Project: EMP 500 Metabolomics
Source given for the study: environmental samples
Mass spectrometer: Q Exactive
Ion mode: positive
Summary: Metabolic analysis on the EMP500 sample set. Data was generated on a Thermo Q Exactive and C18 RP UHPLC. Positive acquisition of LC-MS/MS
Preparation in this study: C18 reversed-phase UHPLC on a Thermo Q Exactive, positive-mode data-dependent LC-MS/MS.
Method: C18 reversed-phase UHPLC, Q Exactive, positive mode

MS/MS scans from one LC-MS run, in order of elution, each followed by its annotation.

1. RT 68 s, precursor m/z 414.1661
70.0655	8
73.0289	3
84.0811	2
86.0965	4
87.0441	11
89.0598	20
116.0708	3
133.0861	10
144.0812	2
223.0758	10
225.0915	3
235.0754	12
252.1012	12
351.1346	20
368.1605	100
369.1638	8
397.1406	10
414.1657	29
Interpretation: Assigned ions: 368.1605 C20H22N3O4+, 351.1346 C20H19N2O4+, 252.1012 C16H14NO2+, 235.0754 C16H11O2+, 223.0758 C15H11O2+, 87.0441 C4H7O2+. Likely formula C21H23N3O6 ([M+H]+, ion C21H24N3O6+). Class: Carboxylic acids and derivatives.

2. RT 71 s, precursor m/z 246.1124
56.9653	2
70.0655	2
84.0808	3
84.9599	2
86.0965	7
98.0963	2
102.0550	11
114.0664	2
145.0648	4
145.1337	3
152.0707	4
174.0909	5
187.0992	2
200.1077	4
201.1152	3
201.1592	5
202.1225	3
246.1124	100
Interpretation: Assigned ions: 200.1077 C13H14NO+, 174.0909 C11H12NO+, 145.0648 C10H9O+, 102.0550 C4H8NO2+. The ion is C14H16NO3+.

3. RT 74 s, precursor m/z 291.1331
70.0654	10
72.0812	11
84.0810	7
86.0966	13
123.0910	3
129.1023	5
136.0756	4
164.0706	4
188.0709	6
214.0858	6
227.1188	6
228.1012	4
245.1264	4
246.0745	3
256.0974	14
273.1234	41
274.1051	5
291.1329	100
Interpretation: Assigned ions: 273.1234 C15H17N2O3+, 256.0974 C15H14NO3+. The ion is C15H19N2O4+.

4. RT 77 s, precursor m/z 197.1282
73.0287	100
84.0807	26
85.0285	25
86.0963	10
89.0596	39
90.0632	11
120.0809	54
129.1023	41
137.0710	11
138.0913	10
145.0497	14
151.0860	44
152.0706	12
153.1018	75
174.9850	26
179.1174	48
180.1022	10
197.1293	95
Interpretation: The ion is C10H17N2O2+.

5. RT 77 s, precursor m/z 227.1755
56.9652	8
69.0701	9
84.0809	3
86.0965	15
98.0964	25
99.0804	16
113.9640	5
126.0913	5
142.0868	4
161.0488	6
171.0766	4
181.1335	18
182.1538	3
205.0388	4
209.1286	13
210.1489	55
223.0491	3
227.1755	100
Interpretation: Fragments: 210.1489 C12H20NO2+, 181.1335 C10H17N2O+, 98.0964 C6H12N+. The ion is C12H23N2O2+.

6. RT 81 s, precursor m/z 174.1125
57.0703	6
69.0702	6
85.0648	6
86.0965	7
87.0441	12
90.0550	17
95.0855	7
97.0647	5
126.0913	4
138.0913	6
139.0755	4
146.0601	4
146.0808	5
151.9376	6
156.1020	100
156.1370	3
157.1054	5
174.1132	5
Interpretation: Peaks explained: 156.1020 C8H14NO2+, 90.0550 C3H8NO2+. Likely formula C8H15NO3 ([M+H]+, ion C8H16NO3+).

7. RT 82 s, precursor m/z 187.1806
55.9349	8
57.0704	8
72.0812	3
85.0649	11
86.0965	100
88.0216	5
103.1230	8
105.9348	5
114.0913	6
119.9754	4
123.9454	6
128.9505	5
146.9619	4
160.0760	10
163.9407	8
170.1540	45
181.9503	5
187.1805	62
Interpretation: Fragment formulas: 170.1540 C10H20NO+, 103.1230 C5H15N2+, 86.0965 C5H12N+, 85.0649 C5H9O+. Likely formula C10H22N2O ([M+H]+, ion C10H23N2O+).
Chance of each structure for C10H22N2O [M+H]+: 6% C5:0 Cadaverine, CCCCC(=O)NCCCCCN (in silico); 5% N-(5-aminopentyl)-3-methylbutanamide, CC(C)CC(=O)NCCCCCN (in silico); 89% other

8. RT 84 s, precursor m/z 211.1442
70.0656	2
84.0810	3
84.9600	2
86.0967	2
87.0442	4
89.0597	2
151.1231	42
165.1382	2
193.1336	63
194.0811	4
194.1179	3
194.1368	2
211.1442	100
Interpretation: Main product ions: 193.1336 C11H17N2O+, 151.1231 C9H15N2+. The ion is C11H19N2O2+.

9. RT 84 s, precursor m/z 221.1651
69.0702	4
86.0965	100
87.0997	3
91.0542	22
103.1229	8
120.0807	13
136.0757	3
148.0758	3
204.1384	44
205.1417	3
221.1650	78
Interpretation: Assigned ions: 204.1384 C13H18NO+, 91.0542 C7H7+, 86.0965 C5H12N+. Likely formula C13H20N2O ([M+H]+, ion C13H21N2O+). Class: Benzene and substituted derivatives.
Chance of each structure for C13H20N2O [M+H]+: 23% N-(5-aminopentyl)-2-phenylacetamide, NCCCCCNC(=O)Cc1ccccc1 (in silico); 77% other

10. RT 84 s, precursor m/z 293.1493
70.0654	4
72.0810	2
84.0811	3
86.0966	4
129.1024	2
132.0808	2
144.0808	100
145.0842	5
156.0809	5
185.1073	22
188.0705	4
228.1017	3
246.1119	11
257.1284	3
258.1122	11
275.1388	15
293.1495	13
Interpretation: Fragments: 275.1388 C15H19N2O3+, 185.1073 C12H13N2+, 144.0808 C10H10N+. Likely formula C15H20N2O4 ([M+H]+, ion C15H21N2O4+).
Chance of each structure for C15H20N2O4 [M+H]+: 8% 2-[2-(1H-indol-3-yl)ethylamino]oxane-3,4,5-triol, OC1COC(NCCc2c[nH]c3ccccc23)C(O)C1O; 8% OCC(O)C(O)C(O)C1NCCc2c1[nH]c1ccccc21 (in silico); 84% other

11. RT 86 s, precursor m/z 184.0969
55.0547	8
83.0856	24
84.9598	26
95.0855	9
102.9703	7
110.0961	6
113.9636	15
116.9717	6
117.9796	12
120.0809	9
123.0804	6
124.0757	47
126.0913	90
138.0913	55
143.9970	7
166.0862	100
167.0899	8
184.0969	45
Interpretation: Fragment formulas: 166.0862 C9H12NO2+, 138.0913 C8H12NO+, 126.0913 C7H12NO+, 124.0757 C7H10NO+. The ion is C9H14NO3+.

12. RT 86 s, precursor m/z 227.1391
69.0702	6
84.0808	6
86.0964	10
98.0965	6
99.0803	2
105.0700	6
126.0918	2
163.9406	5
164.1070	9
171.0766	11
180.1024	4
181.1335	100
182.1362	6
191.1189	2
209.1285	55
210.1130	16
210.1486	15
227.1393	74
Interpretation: Main product ions: 209.1285 C11H17N2O2+, 181.1335 C10H17N2O+. Likely formula C11H18N2O3 ([M+H]+, ion C11H19N2O3+).
